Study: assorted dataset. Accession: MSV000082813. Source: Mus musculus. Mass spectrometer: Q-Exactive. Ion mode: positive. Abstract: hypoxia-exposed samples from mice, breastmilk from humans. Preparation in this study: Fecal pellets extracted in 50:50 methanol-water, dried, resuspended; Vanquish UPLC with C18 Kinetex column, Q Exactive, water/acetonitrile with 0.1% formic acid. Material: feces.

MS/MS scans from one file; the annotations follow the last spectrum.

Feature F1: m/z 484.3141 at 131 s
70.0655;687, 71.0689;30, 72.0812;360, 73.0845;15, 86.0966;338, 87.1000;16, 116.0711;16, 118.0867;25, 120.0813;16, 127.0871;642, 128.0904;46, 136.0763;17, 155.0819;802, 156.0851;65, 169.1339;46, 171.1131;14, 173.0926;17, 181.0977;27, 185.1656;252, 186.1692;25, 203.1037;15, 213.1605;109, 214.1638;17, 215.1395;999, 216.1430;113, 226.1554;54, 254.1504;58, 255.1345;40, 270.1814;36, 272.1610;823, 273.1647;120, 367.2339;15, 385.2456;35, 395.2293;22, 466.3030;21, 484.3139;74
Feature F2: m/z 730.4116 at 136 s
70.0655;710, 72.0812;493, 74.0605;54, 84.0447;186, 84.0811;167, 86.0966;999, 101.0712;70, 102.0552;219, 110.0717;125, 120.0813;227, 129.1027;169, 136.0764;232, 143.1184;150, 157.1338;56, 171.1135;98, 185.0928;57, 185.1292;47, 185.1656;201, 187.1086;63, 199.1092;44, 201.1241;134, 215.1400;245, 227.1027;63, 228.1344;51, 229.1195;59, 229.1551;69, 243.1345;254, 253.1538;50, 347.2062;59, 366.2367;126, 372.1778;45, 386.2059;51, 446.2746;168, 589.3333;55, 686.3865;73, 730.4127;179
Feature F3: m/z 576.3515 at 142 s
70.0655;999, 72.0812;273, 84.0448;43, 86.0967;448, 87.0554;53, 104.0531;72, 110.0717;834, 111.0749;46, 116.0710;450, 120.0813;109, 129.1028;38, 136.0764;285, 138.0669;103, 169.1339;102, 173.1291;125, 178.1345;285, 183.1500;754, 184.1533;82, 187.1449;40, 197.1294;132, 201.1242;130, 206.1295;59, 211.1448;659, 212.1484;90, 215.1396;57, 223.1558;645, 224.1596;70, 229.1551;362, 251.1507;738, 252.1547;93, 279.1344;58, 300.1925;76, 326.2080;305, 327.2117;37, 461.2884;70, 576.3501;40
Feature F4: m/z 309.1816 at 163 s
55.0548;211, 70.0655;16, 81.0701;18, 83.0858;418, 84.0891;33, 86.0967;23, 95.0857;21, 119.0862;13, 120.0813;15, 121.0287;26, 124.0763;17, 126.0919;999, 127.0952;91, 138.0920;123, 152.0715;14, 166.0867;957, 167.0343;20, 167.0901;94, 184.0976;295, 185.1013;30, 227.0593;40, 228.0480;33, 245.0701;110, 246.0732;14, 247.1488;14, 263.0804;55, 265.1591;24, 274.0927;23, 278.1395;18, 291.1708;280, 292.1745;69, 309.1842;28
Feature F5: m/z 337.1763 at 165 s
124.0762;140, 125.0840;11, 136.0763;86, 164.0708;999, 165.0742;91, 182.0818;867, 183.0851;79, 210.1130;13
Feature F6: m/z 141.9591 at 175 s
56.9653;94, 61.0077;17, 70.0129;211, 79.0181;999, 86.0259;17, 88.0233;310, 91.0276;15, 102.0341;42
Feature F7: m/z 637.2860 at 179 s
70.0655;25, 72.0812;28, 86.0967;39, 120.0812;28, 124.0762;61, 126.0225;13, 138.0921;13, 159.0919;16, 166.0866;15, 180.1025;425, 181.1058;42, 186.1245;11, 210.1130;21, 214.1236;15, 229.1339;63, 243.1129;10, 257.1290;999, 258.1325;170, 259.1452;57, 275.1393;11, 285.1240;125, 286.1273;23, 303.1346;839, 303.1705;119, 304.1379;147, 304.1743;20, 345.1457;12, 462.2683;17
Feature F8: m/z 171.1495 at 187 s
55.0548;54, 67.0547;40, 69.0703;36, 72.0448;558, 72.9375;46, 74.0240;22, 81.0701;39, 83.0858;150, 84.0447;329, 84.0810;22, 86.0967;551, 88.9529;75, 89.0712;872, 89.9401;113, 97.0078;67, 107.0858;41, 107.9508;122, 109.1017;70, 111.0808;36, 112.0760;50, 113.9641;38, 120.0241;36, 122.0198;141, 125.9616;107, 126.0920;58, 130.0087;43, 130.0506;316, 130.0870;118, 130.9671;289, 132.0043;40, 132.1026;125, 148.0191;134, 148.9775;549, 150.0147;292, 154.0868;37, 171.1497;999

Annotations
F1 (484.3141): C23H42N5O6+; most likely C23H41N5O6 as [M+H]+. No structure assigned.
Annotated peaks: 70.0655: C4H8N+ | 72.0812: C4H10N+ | 86.0966: C5H12N+ | 127.0871: C6H11N2O+ | 155.0819: C7H11N2O2+ | 169.1339: C9H17N2O+ | 185.1656: C10H21N2O+ | 213.1605: C11H21N2O2+ | 215.1395: C10H19N2O3+ | 226.1554: C11H20N3O2+ | 254.1504: C12H20N3O3+ | 255.1345: C12H19N2O4+ | 272.1610: C12H22N3O4+ | 484.3139: precursor
Ranked candidates for C23H41N5O6 [M+H]+: CC(C)CC(NC(=O)C(N)C(C)C)C(=O)NCC(=O)N1CCCC1C(=O)NC(C(=O)O)C(C)C, p=0.47 | CCC(C)C(NC(=O)C(N)C(C)C)C(=O)NCC(=O)N1CCCC1C(=O)NC(C(=O)O)C(C)C (in silico), p=0.04 | CCC(C)C(N)C(=O)NC(C(=O)NCC(=O)N1CCCC1C(=O)NC(C(=O)O)C(C)C)C(C)C (in silico), p=0.04 | none of these, p=0.45
F2 (730.4116): C34H57N7NaO9+; most likely C34H57N7O9 as [M+Na]+. No structure assigned. Likely class: Polypeptides. Another ion of the same compound would help confirm this.
Annotated peaks: 70.0655: C4H8N+ | 72.0812: C4H10N+ | 74.0605: C3H8NO+ | 84.0447: C4H6NO+ | 84.0811: C5H10N+ | 86.0966: C5H12N+ | 101.0712: C4H9N2O+ | 102.0552: C4H8NO2+ | 110.0717: C5H8N3+ | 120.0813: C8H10N+ | 129.1027: C6H13N2O+ | 136.0764: C8H10NO+ | 143.1184: C7H15N2O+ | 157.1338: C8H17N2O+ | 171.1135: C8H15N2O2+ | 185.0928: C8H13N2O3+ | 185.1292: C9H17N2O2+ | 185.1656: C10H21N2O+ | 187.1086: C8H15N2O3+ | 201.1241: C9H17N2O3+ | 215.1400: C10H19N2O3+ | 228.1344: C10H18N3O3+ | 229.1551: C11H21N2O3+ | 589.3333: C27H46N6NaO7+ | 730.4127: precursor
F3 (576.3515): C28H46N7O6+; most likely C28H45N7O6 as [M+H]+. No structure assigned.
Annotated peaks: 70.0655: C4H8N+ | 72.0812: C4H10N+ | 84.0448: C4H6NO+ | 86.0967: C5H12N+ | 87.0554: C3H7N2O+ | 110.0717: C5H8N3+ | 116.0710: C5H10NO2+ | 120.0813: C8H10N+ | 136.0764: C8H10NO+ | 138.0669: C6H8N3O+ | 169.1339: C9H17N2O+ | 173.1291: C8H17N2O2+ | 178.1345: C10H16N3+ | 183.1500: C10H19N2O+ | 197.1294: C10H17N2O2+ | 201.1242: C9H17N2O3+ | 206.1295: C11H16N3O+ | 211.1448: C11H19N2O2+ | 215.1396: C10H19N2O3+ | 223.1558: C11H19N4O+ | 229.1551: C11H21N2O3+ | 251.1507: C12H19N4O2+ | 279.1344: C14H19N2O4+ | 300.1925: C14H26N3O4+ | 326.2080: C16H28N3O4+ | 461.2884: C23H37N6O4+ | 576.3501: precursor
Ranked candidates for C28H45N7O6 [M+H]+: CC(C)CC(NC(=O)C1CCCN1C(=O)C(CC(C)C)NC(=O)C(N)Cc1cnc[nH]1)C(=O)N1CCCC1C(=O)O, p=0.30 | CC(C)CC(N)C(=O)NC(Cc1cnc[nH]1)C(=O)N1CCCC1C(=O)NC(CC(C)C)C(=O)N1CCCC1C(=O)O (in silico), p=0.04 | none of these, p=0.66
F4 (309.1816): Level 4: C16H24N2O4 | [M+H]+.
Annotated peaks: 55.0548: C4H7+ | 83.0858: C6H11+ | 126.0919: C7H12NO+ | 138.0920: C8H12NO+ | 166.0867: C9H12NO2+ | 184.0976: C9H14NO3+ | 291.1708: C16H23N2O3+ (loss of H2O) | 309.1842: precursor
F5 (337.1763): Composition C17H25N2O5+; not identified further. Another ion of the same compound would help confirm this.
Annotated peaks: 124.0762: C7H10NO+ | 136.0763: C8H10NO+ | 164.0708: C9H10NO2+ | 182.0818: C9H12NO3+
F6 (141.9591): No annotation.
F7 (637.2860): Unknown.
F8 (171.1495): C9H19N2O+; most likely C9H18N2O as [M+H]+. No structure assigned.
Annotated peaks: 55.0548: C4H7+ | 67.0547: C5H7+ | 69.0703: C5H9+ | 72.0448: C3H6NO+ (loss of C6H13N) | 81.0701: C6H9+ (loss of C3H10N2O) | 83.0858: C6H11+ (loss of C3H8N2O) | 84.0447: C4H6NO+ (loss of C5H13N) | 86.0967: C5H12N+ (loss of C4H7NO) | 89.0712: C3H9N2O+ (loss of C6H10) | 107.0858: C8H11+ (loss of CH8N2O) | 109.1017: C8H13+ (loss of CH6N2O) | 111.0808: C7H11O+ (loss of C2H8N2) | 112.0760: C6H10NO+ (loss of C3H9N) | 126.0920: C7H12NO+ (loss of C2H7N) | 171.1497: precursor
